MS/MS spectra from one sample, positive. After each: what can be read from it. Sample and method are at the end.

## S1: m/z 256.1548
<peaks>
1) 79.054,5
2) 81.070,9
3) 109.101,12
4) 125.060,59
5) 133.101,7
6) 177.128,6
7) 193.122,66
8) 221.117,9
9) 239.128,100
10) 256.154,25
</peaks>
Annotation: Main product ions: 239.128 C13H19O4+, 193.122 C12H17O2+. The ion is C13H22NO4+. RT 2.9 min.

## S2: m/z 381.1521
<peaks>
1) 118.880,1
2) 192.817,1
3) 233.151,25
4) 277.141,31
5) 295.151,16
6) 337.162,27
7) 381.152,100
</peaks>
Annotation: Main product ions: 337.162 C16H26NaO6+, 277.141 C14H22NaO4+. Ion C17H26NaO8+, likely [M+Na]+ of C17H26O8; structure open. RT 2.9 min.

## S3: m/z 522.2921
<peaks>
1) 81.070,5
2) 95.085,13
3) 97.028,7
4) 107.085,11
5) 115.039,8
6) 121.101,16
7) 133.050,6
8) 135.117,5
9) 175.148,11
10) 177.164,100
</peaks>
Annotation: Fragment formulas: 177.164 C13H21+, 175.148 C13H19+, 121.101 C9H13+, 115.039 C5H7O3+, 107.085 C8H11+, 95.085 C7H11+. Ion C24H44NO11+, likely [M+NH4]+ of C24H40O11; structure open. RT 3.0 min.

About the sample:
Sample origin: Cucumis melo
Instrument: Q Exactive
Treatment: Bacillus FZB42
Material: leaf 4
Data set: bacterized plants
Repository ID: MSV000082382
